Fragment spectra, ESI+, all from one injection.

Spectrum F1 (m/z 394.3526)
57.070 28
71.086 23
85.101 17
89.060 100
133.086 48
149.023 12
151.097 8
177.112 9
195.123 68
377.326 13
Main product ions: 195.123 C8H19O5+, 85.101 C6H13+, 71.086 C5H11+, 57.070 C4H9+. C21H48NO5+; most likely C21H44O5 as [M+NH4]+. No structure assigned. tR 6.5 min.
Structure candidates for C21H44O5 [M+NH4]+, most likely first: 2-[2-[2-(2-tridecoxyethoxy)ethoxy]ethoxy]ethanol, CCCCCCCCCCCCCOCCOCCOCCOCCO, p=0.30; 2-[2-[2-[2-(11-methyldodecoxy)ethoxy]ethoxy]ethoxy]ethanol, CC(C)CCCCCCCCCCOCCOCCOCCOCCO, p=0.05; other, p=0.65

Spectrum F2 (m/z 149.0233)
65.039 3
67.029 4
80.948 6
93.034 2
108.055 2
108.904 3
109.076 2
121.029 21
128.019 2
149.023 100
Main product ions: 121.029 C7H5O2+, 93.034 C6H5O+, 65.039 C5H5+. Ion formula C8H5O3+; adduct and structure open. tR 6.5 min.

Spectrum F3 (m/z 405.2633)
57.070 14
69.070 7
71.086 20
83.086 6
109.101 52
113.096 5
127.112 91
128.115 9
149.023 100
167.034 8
Peaks explained: 167.034 C8H7O4+, 149.023 C8H5O3+, 127.112 C8H15O+, 109.101 C8H13+, 71.086 C5H11+, 57.070 C4H9+. C24H37O5+; most likely C24H36O5 as [M+H]+. No structure assigned. tR 6.5 min.

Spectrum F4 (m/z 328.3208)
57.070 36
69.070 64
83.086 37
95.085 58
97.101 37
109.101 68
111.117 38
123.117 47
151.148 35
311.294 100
Peaks explained: 311.294 C20H39O2+, 123.117 C9H15+, 111.117 C8H15+, 109.101 C8H13+, 95.085 C7H11+, 69.070 C5H9+. C20H42NO2+; most likely C20H38O2 as [M+NH4]+. No structure assigned. tR 6.6 min.

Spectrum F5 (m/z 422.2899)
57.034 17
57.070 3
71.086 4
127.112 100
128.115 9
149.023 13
Fragment formulas: 127.112 C8H15O+, 57.034 C3H5O+. Ion formula probably C24H40NO5+. tR 6.7 min.

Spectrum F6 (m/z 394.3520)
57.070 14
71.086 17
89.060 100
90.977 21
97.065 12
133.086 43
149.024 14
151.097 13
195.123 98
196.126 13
Main product ions: 195.123 C8H19O5+, 151.097 C6H15O4+, 71.086 C5H11+, 57.070 C4H9+. C21H48NO5+; most likely C21H44O5 as [M+NH4]+. No structure assigned. tR 6.7 min.
Structure candidates for C21H44O5 [M+NH4]+, most likely first: 2-[2-[2-(2-tridecoxyethoxy)ethoxy]ethoxy]ethanol, CCCCCCCCCCCCCOCCOCCOCCOCCO, p=0.13; 2-[2-[2-(2-tridecan-7-yloxyethoxy)ethoxy]ethoxy]ethanol, CCCCCCC(CCCCCC)OCCOCCOCCOCCO, p=0.06; CCCCCCCCCCCC(C)OCCOCCOCCOCCO (in silico), p=0.04; other, p=0.77

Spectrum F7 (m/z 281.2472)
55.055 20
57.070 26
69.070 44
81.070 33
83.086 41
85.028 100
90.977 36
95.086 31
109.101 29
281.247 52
Fragment formulas: 85.028 C4H5O2+, 83.086 C6H11+, 69.070 C5H9+. Ion formula C18H33O2+; adduct and structure open. tR 6.8 min.
Structure candidates for C18H32O2 [M+H]+, most likely first: CCCCCCCCCCCCC1CC(=O)C=C(C)O1 (in silico), p=0.13; 5,5-dihexylcyclohexane-1,3-dione, CCCCCCC1(CCCCCC)CC(=O)CC(=O)C1, p=0.07; other, p=0.80

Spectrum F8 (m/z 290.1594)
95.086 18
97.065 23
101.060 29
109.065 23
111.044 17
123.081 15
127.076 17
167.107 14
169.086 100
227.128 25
Ion formula probably C13H24NO6+. tR 6.8 min.

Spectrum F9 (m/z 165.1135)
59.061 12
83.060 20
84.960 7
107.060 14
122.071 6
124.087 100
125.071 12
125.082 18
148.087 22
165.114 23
Fragments: 148.087 C8H10N3+, 125.082 C5H9N4+, 124.087 C6H10N3+, 107.060 C6H7N2+, 83.060 C4H7N2+, 59.061 C2H7N2+. Ion formula C8H13N4+; adduct and structure open. tR 6.8 min.

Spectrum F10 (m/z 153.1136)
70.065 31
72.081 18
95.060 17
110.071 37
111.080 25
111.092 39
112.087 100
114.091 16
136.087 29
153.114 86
Peaks explained: 112.087 C5H10N3+, 111.092 C6H11N2+. Ion formula C7H13N4+; adduct and structure open. tR 6.8 min.

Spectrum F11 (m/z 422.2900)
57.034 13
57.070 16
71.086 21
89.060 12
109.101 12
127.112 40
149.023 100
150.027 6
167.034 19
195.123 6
Fragment formulas: 149.023 C8H5O3+, 127.112 C8H15O+, 71.086 C5H11+. Ion formula C24H40NO5+; adduct and structure open. tR 6.9 min.

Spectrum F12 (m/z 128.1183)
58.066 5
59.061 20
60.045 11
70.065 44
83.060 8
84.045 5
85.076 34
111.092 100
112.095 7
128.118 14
Main product ions: 111.092 C6H11N2+, 85.076 C4H9N2+, 70.065 C4H8N+. Ion formula C6H14N3+; adduct and structure open. tR 6.9 min.
Structure candidates for C6H13N3 [M+H]+, most likely first: 2-(2-methyl-4,5-dihydroimidazol-1-yl)ethanamine, CC1=NCCN1CCN, p=0.10; other, p=0.90

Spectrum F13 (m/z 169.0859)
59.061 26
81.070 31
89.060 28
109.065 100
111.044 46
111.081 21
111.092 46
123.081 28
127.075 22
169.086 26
Fragment formulas: 127.075 C7H11O2+, 111.081 C7H11O+, 111.044 C6H7O2+, 109.065 C7H9O+, 89.060 C4H9O2+, 81.070 C6H9+. Ion formula C9H13O3+; adduct and structure open. tR 6.9 min.

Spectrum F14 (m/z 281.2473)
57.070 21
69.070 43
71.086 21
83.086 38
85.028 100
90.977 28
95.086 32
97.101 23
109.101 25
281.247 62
Fragments: 109.101 C8H13+, 97.101 C7H13+, 95.086 C7H11+, 85.028 C4H5O2+, 83.086 C6H11+, 69.070 C5H9+. Ion formula C18H33O2+; adduct and structure open. tR 6.9 min.
Structure candidates for C18H32O2 [M+H]+, most likely first: CCCCCCCCCCCCC1CC(=O)C=C(C)O1 (in silico), p=0.13; 5,5-dihexylcyclohexane-1,3-dione, CCCCCCC1(CCCCCC)CC(=O)CC(=O)C1, p=0.07; other, p=0.80

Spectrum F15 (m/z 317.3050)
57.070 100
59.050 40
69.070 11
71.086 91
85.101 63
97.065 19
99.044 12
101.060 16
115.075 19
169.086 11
Main product ions: 71.086 C5H11+, 57.070 C4H9+. C19H41O3+; most likely C19H40O3 as [M+H]+. No structure assigned. tR 7.0 min.

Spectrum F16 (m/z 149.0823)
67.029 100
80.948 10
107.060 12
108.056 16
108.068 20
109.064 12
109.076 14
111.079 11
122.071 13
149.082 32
Fragment formulas: 122.071 C6H8N3+, 109.076 C6H9N2+, 108.056 C5H6N3+, 67.029 C3H3N2+. Ion formula C7H9N4+; adduct and structure open. tR 7.0 min.

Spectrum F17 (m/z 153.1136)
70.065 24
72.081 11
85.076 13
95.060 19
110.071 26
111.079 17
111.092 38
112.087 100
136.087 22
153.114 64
Fragment formulas: 112.087 C5H10N3+, 111.092 C6H11N2+, 110.071 C5H8N3+, 70.065 C4H8N+. Ion formula C7H13N4+; adduct and structure open. tR 7.0 min.

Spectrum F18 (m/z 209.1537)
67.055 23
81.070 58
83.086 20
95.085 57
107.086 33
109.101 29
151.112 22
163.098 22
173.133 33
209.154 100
Fragments: 95.085 C7H11+, 81.070 C6H9+. The ion is best explained as C13H21O2+. tR 7.1 min.

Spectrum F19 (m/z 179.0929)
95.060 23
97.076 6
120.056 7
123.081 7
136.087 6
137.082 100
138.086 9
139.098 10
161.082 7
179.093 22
Assigned ions: 161.082 C8H9N4+, 137.082 C6H9N4+, 95.060 C5H7N2+. Ion formula C8H11N4O+; adduct and structure open. tR 7.1 min.

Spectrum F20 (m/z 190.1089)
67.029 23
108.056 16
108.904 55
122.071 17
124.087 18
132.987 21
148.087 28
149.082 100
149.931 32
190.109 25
Assigned ions: 149.082 C7H9N4+, 148.087 C8H10N3+. Ion formula C9H12N5+; adduct and structure open. tR 7.1 min.

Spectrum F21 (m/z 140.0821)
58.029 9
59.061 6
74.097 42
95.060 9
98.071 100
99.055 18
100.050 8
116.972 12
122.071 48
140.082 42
Fragment formulas: 122.071 C6H8N3+, 98.071 C4H8N3+. C6H10N3O+; most likely C6H9N3O as [M+H]+. No structure assigned. tR 7.2 min.

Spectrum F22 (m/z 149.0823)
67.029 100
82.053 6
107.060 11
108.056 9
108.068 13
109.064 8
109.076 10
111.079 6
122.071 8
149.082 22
Fragments: 109.076 C6H9N2+, 108.056 C5H6N3+, 107.060 C6H7N2+, 67.029 C3H3N2+. Ion formula C7H9N4+; adduct and structure open. tR 7.2 min.

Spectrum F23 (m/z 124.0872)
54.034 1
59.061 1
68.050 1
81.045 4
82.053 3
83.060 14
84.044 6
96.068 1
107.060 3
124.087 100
Assigned ions: 107.060 C6H7N2+, 83.060 C4H7N2+, 81.045 C4H5N2+, 68.050 C4H6N+. Ion formula C6H10N3+; adduct and structure open. tR 7.2 min.

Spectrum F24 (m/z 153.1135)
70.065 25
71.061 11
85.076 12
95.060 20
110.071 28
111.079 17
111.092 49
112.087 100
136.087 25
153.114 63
Assigned ions: 136.087 C7H10N3+, 112.087 C5H10N3+, 111.092 C6H11N2+, 110.071 C5H8N3+, 95.060 C5H7N2+, 70.065 C4H8N+. Ion formula C7H13N4+; adduct and structure open. tR 7.2 min.

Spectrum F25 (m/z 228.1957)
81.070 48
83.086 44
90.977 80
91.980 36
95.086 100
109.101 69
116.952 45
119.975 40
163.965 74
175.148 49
Assigned ions: 175.148 C13H19+, 109.101 C8H13+, 95.086 C7H11+. Ion formula C13H26NO2+; adduct and structure open. tR 7.2 min.

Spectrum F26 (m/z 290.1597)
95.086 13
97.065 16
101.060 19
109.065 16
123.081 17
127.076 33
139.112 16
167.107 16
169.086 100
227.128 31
Fragment formulas: 227.128 C12H19O4+, 169.086 C9H13O3+, 167.107 C10H15O2+, 139.112 C9H15O+, 127.076 C7H11O2+, 101.060 C5H9O2+. Ion formula C13H24NO6+; adduct and structure open. tR 7.2 min.

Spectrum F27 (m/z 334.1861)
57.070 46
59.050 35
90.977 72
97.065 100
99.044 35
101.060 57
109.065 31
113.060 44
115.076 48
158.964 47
Peaks explained: 115.076 C6H11O2+, 113.060 C6H9O2+, 101.060 C5H9O2+, 99.044 C5H7O2+, 97.065 C6H9O+, 57.070 C4H9+. C15H28NO7+; most likely C15H24O7 as [M+NH4]+. No structure assigned. tR 7.2 min.

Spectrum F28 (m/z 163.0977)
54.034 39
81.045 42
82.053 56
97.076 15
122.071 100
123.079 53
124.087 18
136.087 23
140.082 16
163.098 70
Peaks explained: 122.071 C6H8N3+, 81.045 C4H5N2+. Ion formula C8H11N4+; adduct and structure open. tR 7.2 min.

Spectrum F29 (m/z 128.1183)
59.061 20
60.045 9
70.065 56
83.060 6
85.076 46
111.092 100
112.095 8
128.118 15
Fragment formulas: 111.092 C6H11N2+, 85.076 C4H9N2+, 70.065 C4H8N+. Ion formula C6H14N3+; adduct and structure open. tR 7.3 min.
Structure candidates for C6H13N3 [M+H]+, most likely first: 2-(2-methyl-4,5-dihydroimidazol-1-yl)ethanamine, CC1=NCCN1CCN, p=0.10; other, p=0.90

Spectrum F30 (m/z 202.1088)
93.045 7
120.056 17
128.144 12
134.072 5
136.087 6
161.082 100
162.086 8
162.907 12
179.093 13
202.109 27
Main product ions: 161.082 C8H9N4+, 120.056 C6H6N3+. Ion formula C10H12N5+; adduct and structure open. tR 7.4 min.

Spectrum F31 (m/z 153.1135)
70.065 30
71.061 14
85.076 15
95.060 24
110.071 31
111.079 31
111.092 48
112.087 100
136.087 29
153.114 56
Main product ions: 112.087 C5H10N3+, 111.092 C6H11N2+. Ion formula C7H13N4+; adduct and structure open. tR 7.4 min.

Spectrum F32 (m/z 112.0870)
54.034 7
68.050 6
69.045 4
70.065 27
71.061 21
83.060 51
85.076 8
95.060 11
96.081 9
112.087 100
Assigned ions: 83.060 C4H7N2+, 70.065 C4H8N+. Ion formula C5H10N3+; adduct and structure open. tR 7.4 min.

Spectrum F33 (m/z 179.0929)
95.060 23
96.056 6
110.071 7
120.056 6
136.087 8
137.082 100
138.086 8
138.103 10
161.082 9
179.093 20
Fragment formulas: 161.082 C8H9N4+, 137.082 C6H9N4+, 95.060 C5H7N2+. Ion formula C8H11N4O+; adduct and structure open. tR 7.4 min.

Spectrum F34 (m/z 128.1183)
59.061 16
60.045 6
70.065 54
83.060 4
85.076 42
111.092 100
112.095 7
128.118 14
Assigned ions: 111.092 C6H11N2+, 85.076 C4H9N2+, 70.065 C4H8N+, 59.061 C2H7N2+. Ion formula C6H14N3+; adduct and structure open. tR 7.5 min.
Structure candidates for C6H13N3 [M+H]+, most likely first: 2-(2-methyl-4,5-dihydroimidazol-1-yl)ethanamine, CC1=NCCN1CCN, p=0.10; other, p=0.90

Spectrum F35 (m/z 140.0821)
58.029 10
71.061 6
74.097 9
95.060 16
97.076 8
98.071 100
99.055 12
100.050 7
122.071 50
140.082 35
Fragments: 122.071 C6H8N3+, 99.055 C4H7N2O+, 98.071 C4H8N3+, 95.060 C5H7N2+. C6H10N3O+; most likely C6H9N3O as [M+H]+. No structure assigned. tR 7.5 min.

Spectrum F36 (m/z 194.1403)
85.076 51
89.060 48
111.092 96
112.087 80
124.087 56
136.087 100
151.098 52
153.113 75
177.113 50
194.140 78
Assigned ions: 136.087 C7H10N3+, 112.087 C5H10N3+, 111.092 C6H11N2+. Ion formula C9H16N5+; adduct and structure open. tR 7.6 min.

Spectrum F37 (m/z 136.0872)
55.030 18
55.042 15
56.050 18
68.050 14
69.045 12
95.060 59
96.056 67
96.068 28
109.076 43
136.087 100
Peaks explained: 109.076 C6H9N2+, 96.056 C4H6N3+, 95.060 C5H7N2+, 55.030 C2H3N2+. Ion formula C7H10N3+; adduct and structure open. tR 7.6 min.

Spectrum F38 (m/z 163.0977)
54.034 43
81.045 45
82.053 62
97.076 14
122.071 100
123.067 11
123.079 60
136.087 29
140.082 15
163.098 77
Ion formula C8H11N4+; adduct and structure open. tR 7.6 min.

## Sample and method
This injection: blank or medium control
Accession: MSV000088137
